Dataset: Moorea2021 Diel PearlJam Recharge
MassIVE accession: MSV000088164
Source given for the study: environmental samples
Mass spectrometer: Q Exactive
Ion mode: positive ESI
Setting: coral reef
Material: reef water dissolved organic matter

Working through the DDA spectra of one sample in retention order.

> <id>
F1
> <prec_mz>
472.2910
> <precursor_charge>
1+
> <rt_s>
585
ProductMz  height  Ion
81.070  6  C6H9+
87.044  7  C4H7O2+
97.065  8  C6H9O+
97.101  17  C7H13+
111.117  10  C8H15+
117.055  93  C5H9O3+
121.065  7  C8H9O+
121.101  7  C9H13+
139.112  18  C9H15O+
157.123  11  C9H17O2+
299.149  6  C15H23O6+
379.212  26  C21H31O6+ loss of C3H11NO2
419.243  10  C24H35O6+ loss of 2 H2O + NH3
437.254  100  C24H37O7+ loss of H2O + NH3
//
Likely formula C24H38O8 ([M+NH4]+, ion C24H42NO8+). Estimated probability 0.95.

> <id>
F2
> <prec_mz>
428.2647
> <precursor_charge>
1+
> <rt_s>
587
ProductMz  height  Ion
81.070  6  C6H9+
93.070  6  C7H9+
97.065  11  C6H9O+
97.101  10  C7H13+
111.117  10  C8H15+
117.055  51  C5H9O3+
121.101  7  C9H13+
139.112  21  C9H15O+
157.123  17  C9H17O2+
255.123  12  C13H19O5+
281.102  6
335.185  26  C19H27O5+ loss of C3H11NO2
375.217  8  C22H31O5+ loss of 2 H2O + NH3
393.228  100  C22H33O6+ loss of H2O + NH3
//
Likely formula C22H34O7 ([M+NH4]+, ion C22H38NO7+). Estimated probability 0.97.

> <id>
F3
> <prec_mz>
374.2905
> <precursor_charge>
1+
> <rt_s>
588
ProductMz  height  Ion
81.070  22  C6H9+
83.086  43  C6H11+
91.054  22  C7H7+
95.085  23  C7H11+
99.044  30  C5H7O2+
107.086  55  C8H11+
109.065  24  C7H9O+
119.086  29  C9H11+
123.117  91  C9H15+
127.112  100  C8H15O+
129.091  23  C7H13O2+
151.112  35  C10H15O+
159.117  20  C12H15+
169.122  20  C10H17O2+
//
Composition C20H40NO5+; not identified further. Estimated probability 0.98.

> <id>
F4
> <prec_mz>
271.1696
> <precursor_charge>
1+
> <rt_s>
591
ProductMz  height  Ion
81.070  14  C6H9+
83.086  18  C6H11+
91.054  19  C7H7+
93.070  11  C7H9+
95.086  18  C7H11+
107.086  10  C8H11+
109.101  18  C8H13+
153.091  13  C9H13O2+
211.112  64  C15H15O+ loss of C3H8O
225.164  17  C17H21+ loss of CH2O2
229.159  13  C16H21O+ loss of C2H2O
253.122  14
253.159  58  C18H21O+ loss of H2O
271.169  100  C18H23O2+ precursor
//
Composition C18H23O2+; not identified further. Estimated probability 1.00.

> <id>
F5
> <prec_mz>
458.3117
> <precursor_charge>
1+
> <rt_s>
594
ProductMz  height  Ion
83.086  13  C6H11+
87.044  8  C4H7O2+
95.086  7  C7H11+
107.086  7  C8H11+
117.055  100  C5H9O3+
121.065  9  C8H9O+
133.065  8  C9H9O+
135.081  8  C9H11O+
147.080  9  C10H11O+
161.096  7  C11H13O+
165.091  9  C10H13O2+
289.217  14
299.149  10  C15H23O6+
323.186  9
//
Likely formula C24H40O7 ([M+NH4]+, ion C24H44NO7+). Estimated probability 0.96.

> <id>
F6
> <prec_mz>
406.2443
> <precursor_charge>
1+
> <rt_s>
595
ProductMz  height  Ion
83.049  4  C5H7O+
97.065  3
111.044  16  C6H7O2+
115.075  7  C6H11O2+
129.055  7  C6H9O3+
135.080  3
143.071  13  C7H11O3+
155.070  2
159.102  5  C8H15O3+
161.081  9  C7H13O4+
229.144  100  C12H21O4+
271.155  5  C14H23O5+
//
Likely formula C19H32O8 ([M+NH4]+, ion C19H36NO8+). Estimated probability 0.97.
Structure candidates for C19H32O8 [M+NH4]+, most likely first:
- COC(=O)CCCCC(=O)OCC(C)(C)COC(=O)CCCCC(=O)OC (in silico): 0.12
- none of these: 0.88

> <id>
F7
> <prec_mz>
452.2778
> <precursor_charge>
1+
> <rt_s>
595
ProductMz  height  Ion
81.070  12  C6H9+
83.086  12  C6H11+
95.086  9  C7H11+
107.086  7  C8H11+
121.101  10  C9H13+
125.096  10  C8H13O+
135.117  7  C10H15+
187.097  25  C9H15O4+
229.143  12
230.147  9
231.150  8
280.264  8  C18H34NO+
311.258  100  C19H35O3+
434.341  7
//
Fragments are those of a lysophosphatidylethanolamine. Mass fits LPE 16:1, C21H42NO7P, as [M+H]+.

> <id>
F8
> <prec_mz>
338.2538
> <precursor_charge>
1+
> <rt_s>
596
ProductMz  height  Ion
83.086  4
87.044  18  C4H7O2+
89.060  100  C4H9O2+
101.096  8  C6H13O+
103.039  14  C4H7O3+
103.075  13  C5H11O2+
107.086  3
117.091  4
131.107  11  C7H15O2+
145.122  73  C8H17O2+
149.096  4
167.107  3
203.084  5
203.128  12
//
Likely formula C16H32O6 ([M+NH4]+, ion C16H36NO6+). Estimated probability 1.00.
Structure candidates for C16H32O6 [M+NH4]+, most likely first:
- 2-(2-butoxyethoxy)ethyl 2-(2-butoxyethoxy)acetate, CCCCOCCOCCOC(=O)COCCOCCCC: 0.46
- none of these: 0.54

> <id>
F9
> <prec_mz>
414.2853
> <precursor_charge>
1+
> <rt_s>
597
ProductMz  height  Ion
89.060  7
93.070  6  C7H9+
97.065  23  C6H9O+
97.101  13  C7H13+
111.117  16  C8H15+
117.055  10  C5H9O3+
121.065  23  C8H9O+
121.101  15  C9H13+
133.086  6
139.112  71  C9H15O+
165.091  17  C10H13O2+
171.138  100  C10H19O2+
227.128  40  C12H19O4+
365.233  7  C21H33O5+ loss of CH7NO
//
Composition C22H40NO6+; not identified further. Estimated probability 1.00.

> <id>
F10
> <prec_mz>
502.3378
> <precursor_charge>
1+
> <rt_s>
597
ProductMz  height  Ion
89.060  29  C4H9O2+
97.065  29  C6H9O+
97.101  16  C7H13+
111.117  21  C8H15+
121.065  39  C8H9O+
121.101  19  C9H13+
133.086  23  C6H13O3+
139.112  86  C9H15O+
163.076  19  C10H11O2+
165.091  24  C10H13O2+
171.138  100  C10H19O2+
183.138  27  C11H19O2+
315.181  40  C16H27O6+
453.286  18  C25H41O7+ loss of CH7NO
//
Likely formula C26H44O8 ([M+NH4]+, ion C26H48NO8+). Estimated probability 0.98.

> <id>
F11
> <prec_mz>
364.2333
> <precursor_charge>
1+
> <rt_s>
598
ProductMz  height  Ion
81.070  14  C6H9+
83.086  18  C6H11+
85.065  11  C5H9O+
95.086  10  C7H11+
111.044  10  C6H7O2+
125.096  10  C8H13O+
143.107  100  C8H15O2+
155.070  15  C8H11O3+
156.103  17  C8H14NO2+
187.097  45  C9H15O4+
199.133  19  C11H19O3+
215.127  19  C11H19O4+
217.125  12
240.079  12
//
Likely formula C17H30O7 ([M+NH4]+, ion C17H34NO7+). Estimated probability 0.95.

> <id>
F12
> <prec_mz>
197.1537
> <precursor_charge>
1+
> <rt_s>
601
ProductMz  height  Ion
81.070  50  C6H9+
95.086  100  C7H11+
98.984  40
109.101  24  C8H13+ loss of C4H8O2
119.086  24  C9H11+ loss of C3H10O2
133.101  21  C10H13+ loss of C2H8O2
139.016  78
141.091  40  C8H13O2+ loss of C4H8
153.139  35
161.133  35  C12H17+ loss of 2 H2O
165.070  44
179.107  26
179.143  22  C12H19O+ loss of H2O
197.154  70  C12H21O2+ precursor
//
Composition C12H21O2+; not identified further. Estimated probability 0.99.

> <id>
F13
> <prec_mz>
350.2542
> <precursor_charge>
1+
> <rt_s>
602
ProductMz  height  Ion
81.070  5  C6H9+
83.086  4  C6H11+
89.060  5  C4H9O2+
95.086  6  C7H11+
107.086  5  C8H11+
109.101  5  C8H13+
135.117  15  C10H15+
151.097  7  C6H15O4+
153.128  8  C10H17O+
231.159  6  C12H23O4+
243.159  15
250.144  17
257.175  100  C14H25O4+ loss of C3H11NO2
301.202  8  C16H29O5+ loss of CH7NO
//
Likely formula C17H32O6 ([M+NH4]+, ion C17H36NO6+). Estimated probability 0.98.

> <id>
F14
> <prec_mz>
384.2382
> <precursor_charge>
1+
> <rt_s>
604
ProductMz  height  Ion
91.054  13  C7H7+
111.044  9  C6H7O2+
115.076  4  C6H11O2+
119.086  100  C9H11+
129.055  3
143.070  10  C7H11O3+
155.070  4
161.081  10  C7H13O4+
173.081  5  C8H13O4+
187.097  10  C9H15O4+
217.107  27  C10H17O5+
249.133  14  C11H21O6+
//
Composition C20H34NO6+; not identified further. Class: Benzene and substituted derivatives. Estimated probability 0.99.

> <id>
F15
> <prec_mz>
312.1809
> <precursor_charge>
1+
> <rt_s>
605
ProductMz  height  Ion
89.060  16  C4H9O2+
101.096  2
105.034  71  C7H5O+
145.122  5  C8H17O2+
149.060  100  C9H9O2+
177.055  31
239.092  9  C12H15O5+ loss of C4H11N
295.154  5  C16H23O5+ loss of NH3
//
Composition C16H26NO5+; not identified further. Class: Benzene and substituted derivatives. Estimated probability 1.00.

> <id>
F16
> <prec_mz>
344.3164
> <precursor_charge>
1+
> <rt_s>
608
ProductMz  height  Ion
81.070  43  C6H9+
83.086  40  C6H11+
88.076  45
91.055  33  C7H7+
93.070  100  C7H9+
95.086  52  C7H11+
97.101  36  C7H13+
107.086  50  C8H11+
109.101  47  C8H13+
111.081  46  C7H11O+
123.117  36  C9H15+
125.096  35  C8H13O+
209.154  51
327.197  49
//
Composition C20H42NO3+; not identified further. Estimated probability 1.00.

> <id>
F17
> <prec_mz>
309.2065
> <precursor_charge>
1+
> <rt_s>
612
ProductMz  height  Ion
81.070  44  C6H9+
83.086  90  C6H11+
95.049  50  C6H7O+
95.086  60  C7H11+
121.101  47  C9H13+
123.081  38  C8H11O+
131.086  100  C10H11+
133.101  51  C10H13+
139.016  74
151.097  42  C6H15O4+
209.117  44  C12H17O3+
209.153  39  C13H21O2+
291.199  88
309.207  50  C18H29O4+ precursor
//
Composition C18H29O4+; not identified further. Estimated probability 0.99.

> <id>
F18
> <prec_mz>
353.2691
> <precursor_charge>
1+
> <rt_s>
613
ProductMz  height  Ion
83.086  47  C6H11+
93.070  25  C7H9+
107.086  39  C8H11+
109.101  27  C8H13+
159.117  100  C12H15+
191.107  23  C12H15O2+
192.110  38
199.148  55
210.121  24
217.159  94
227.127  24  C12H19O4+
228.131  28
235.170  38  C15H23O2+
253.180  25  C15H25O3+
//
Likely formula C21H36O4 ([M+H]+, ion C21H37O4+). Estimated probability 0.93.

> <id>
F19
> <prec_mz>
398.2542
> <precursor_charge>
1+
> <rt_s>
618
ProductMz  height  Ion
105.070  11  C8H9+
111.044  4
133.101  100  C10H13+
143.070  4  C7H11O3+
161.081  4  C7H13O4+
173.081  2
187.097  4  C9H15O4+
217.107  12  C10H17O5+
249.133  7  C11H21O6+
//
Composition C21H36NO6+; not identified further. Estimated probability 0.99.

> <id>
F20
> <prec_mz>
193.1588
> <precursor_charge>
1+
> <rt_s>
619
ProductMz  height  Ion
81.070  27  C6H9+
93.070  21  C7H9+
95.086  40  C7H11+ loss of C6H10O
105.070  17  C8H9+ loss of C5H12O
107.086  18  C8H11+ loss of C5H10O
109.101  22  C8H13+ loss of C5H8O
119.049  48
119.086  31  C9H11+ loss of C4H10O
120.053  86
133.101  34  C10H13+ loss of C3H8O
147.117  17  C11H15+ loss of C2H6O
149.133  18  C11H17+ loss of C2H4O
175.148  95  C13H19+ loss of H2O
193.159  100  C13H21O+ precursor
//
Composition C13H21O+; not identified further. Possibly formed in the source. Estimated probability 1.00.

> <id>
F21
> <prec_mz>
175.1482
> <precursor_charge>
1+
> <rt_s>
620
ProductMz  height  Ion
81.070  11  C6H9+ loss of C7H10
91.054  15  C7H7+ loss of C6H12
93.070  13  C7H9+ loss of C6H10
95.086  11  C7H11+ loss of C6H8
105.070  18  C8H9+ loss of C5H10
107.086  6  C8H11+ loss of C5H8
119.086  36  C9H11+ loss of C4H8
122.105  7
133.101  30  C10H13+ loss of C3H6
140.115  8
147.081  19
147.117  20  C11H15+ loss of C2H4
151.940  8
175.148  100  C13H19+ precursor
//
Composition C13H19+; not identified further. Estimated probability 0.99.

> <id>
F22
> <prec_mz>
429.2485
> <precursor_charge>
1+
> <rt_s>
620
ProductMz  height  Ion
83.049  9  C5H7O+
101.060  21  C5H9O2+
111.044  47  C6H7O2+
129.055  39  C6H9O3+
133.101  3
147.065  24  C6H11O4+
151.112  3
179.107  8  C11H15O2+
197.117  9  C11H17O3+
215.128  100  C11H19O4+
283.191  7  C16H27O4+
301.201  8  C16H29O5+
343.176  3
429.249  96  C22H37O8+ precursor
//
Composition C22H37O8+; not identified further. Estimated probability 0.99.

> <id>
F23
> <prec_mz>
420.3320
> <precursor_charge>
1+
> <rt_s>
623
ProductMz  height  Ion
103.075  4
109.101  3
199.133  100  C11H19O3+
275.186  14  C14H27O5+
302.234  2
//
Tentative composition C22H46NO6+. This ion alone may not settle the call. Estimated probability 0.64.

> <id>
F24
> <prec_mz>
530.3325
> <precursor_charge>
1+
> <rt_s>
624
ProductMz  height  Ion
85.065  12  C5H9O+
89.060  38  C4H9O2+
93.070  12  C7H9+
97.065  23  C6H9O+
97.101  15  C7H13+
111.117  25  C8H15+
117.055  100  C5H9O3+
121.065  11  C8H9O+
121.101  14  C9H13+
133.086  20  C6H13O3+
139.112  63  C9H15O+
171.138  59  C10H19O2+
481.278  35
530.331  16  C27H48NO9+ precursor
//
Likely formula C27H44O9 ([M+NH4]+, ion C27H48NO9+). Estimated probability 0.96.

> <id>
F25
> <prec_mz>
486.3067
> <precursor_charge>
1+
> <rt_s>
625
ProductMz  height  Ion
87.044  7  C4H7O2+
97.065  27  C6H9O+
97.101  17  C7H13+
111.117  23  C8H15+
117.055  92  C5H9O3+
121.065  12  C8H9O+
121.101  17  C9H13+
139.112  80  C9H15O+
165.091  12  C10H13O2+
171.138  100  C10H19O2+
299.150  14  C15H23O6+
379.212  11
437.254  56  C24H37O7+ loss of CH7NO
486.308  12  C25H44NO8+ precursor
//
Likely formula C25H40O8 ([M+NH4]+, ion C25H44NO8+). Estimated probability 0.98.

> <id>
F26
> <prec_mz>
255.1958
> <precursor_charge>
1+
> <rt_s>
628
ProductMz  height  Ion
81.070  29  C6H9+
83.086  100  C6H11+
85.065  49  C5H9O+
95.049  24  C6H7O+
95.086  46  C7H11+
107.086  30  C8H11+
109.101  53  C8H13+
113.060  83  C6H9O2+
121.101  27  C9H13+
123.117  24  C9H15+
127.075  31  C7H11O2+
131.070  40  C6H11O3+
155.107  51  C9H15O2+
177.128  25  C12H17O+ loss of C3H10O2
//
Composition C15H27O3+; not identified further. Estimated probability 1.00.

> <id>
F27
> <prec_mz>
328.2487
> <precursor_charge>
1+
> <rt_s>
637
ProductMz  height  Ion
81.070  4
83.086  4
84.081  20  C5H10N+
95.086  5  C7H11+
109.101  5  C8H13+
119.086  8  C9H11+
128.071  100  C6H10NO2+
128.107  21  C7H14NO+
156.139  4
172.097  55  C8H14NO3+
175.148  4
184.133  26  C10H18NO2+
228.160  33  C12H22NO3+
228.195  9
//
Composition C18H34NO4+; not identified further. Estimated probability 0.95.

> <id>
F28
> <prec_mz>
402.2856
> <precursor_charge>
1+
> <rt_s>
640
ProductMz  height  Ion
81.070  24  C6H9+
83.086  28  C6H11+
85.065  21  C5H9O+
93.070  36  C7H9+
95.086  19  C7H11+
101.060  22  C5H9O2+
107.086  30  C8H11+
109.065  18  C7H9O+
127.112  18  C8H15O+
133.101  30  C10H13+
151.112  17  C10H15O+
153.091  50  C9H13O2+
167.107  20  C10H15O2+
195.102  100  C11H15O3+
//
Likely formula C21H36O6 ([M+NH4]+, ion C21H40NO6+). Estimated probability 0.94.

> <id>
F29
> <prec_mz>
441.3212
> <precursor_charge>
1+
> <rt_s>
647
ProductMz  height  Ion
85.101  29  C6H13+
89.060  97
93.070  14  C7H9+
121.065  100  C8H9O+
133.086  63
147.081  12  C10H11O+
149.096  7  C10H13O+
165.091  57  C10H13O2+
177.113  9
199.133  8  C11H19O3+
209.117  22  C12H17O3+
247.206  21  C17H27O+
291.232  23  C19H31O2+
315.181  43  C16H27O6+
//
Composition C25H45O6+; not identified further. Class: Benzene and substituted derivatives. Estimated probability 0.99.

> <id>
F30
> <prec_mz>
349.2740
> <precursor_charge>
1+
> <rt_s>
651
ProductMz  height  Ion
83.086  15  C6H11+
95.085  3
119.086  8  C9H11+
129.091  4  C7H13O2+
133.102  4  C10H13+
147.117  3
173.133  13  C13H17+
187.148  4
189.164  8  C14H21+
213.164  3
231.175  15  C16H23O+
249.068  5
249.185  100  C16H25O2+
349.275  4  C22H37O3+ precursor
//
Composition C22H37O3+; not identified further. Estimated probability 1.00.

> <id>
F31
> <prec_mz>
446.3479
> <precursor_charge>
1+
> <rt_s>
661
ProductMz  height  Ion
81.070  24  C6H9+
83.086  2
85.065  5  C5H9O+
99.080  100  C6H11O+
113.060  5  C6H9O2+
131.070  2
213.149  2
229.144  82  C12H21O4+
329.232  5  C18H33O5+
//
Composition C24H48NO6+; not identified further. Estimated probability 0.96.

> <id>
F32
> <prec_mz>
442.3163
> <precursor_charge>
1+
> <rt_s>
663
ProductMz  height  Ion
85.101  8  C6H13+
87.044  7  C4H7O2+
117.055  100  C5H9O3+
121.065  11  C8H9O+
135.080  3
161.081  3
165.091  12  C10H13O2+
221.117  4
247.206  4  C17H27O+
291.232  6  C19H31O2+
299.149  17  C15H23O6+
442.317  3  C24H44NO6+ precursor
//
Likely formula C24H40O6 ([M+NH4]+, ion C24H44NO6+). Class: Phenol ethers. Estimated probability 0.98.
Structure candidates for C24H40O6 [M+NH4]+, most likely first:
- CCCCCCCCCc1ccc(OCCOCCOCCOCC(=O)OC)cc1: 0.43
- CCCCCCC(C)(C)c1ccc(OCCOCCOCCOCC(=O)OC)cc1 (in silico): 0.04
- none of these: 0.53

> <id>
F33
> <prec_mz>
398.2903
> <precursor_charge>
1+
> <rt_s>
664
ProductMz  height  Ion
85.101  12  C6H13+
105.070  2
117.055  100  C5H9O3+
121.065  8  C8H9O+
133.065  7  C9H9O+
135.080  4
149.060  2
149.096  13  C10H13O+
165.091  3
177.091  12  C11H13O2+
255.123  36  C13H19O5+
//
Composition C22H40NO5+; not identified further. Class: Phenol ethers. Estimated probability 1.00.
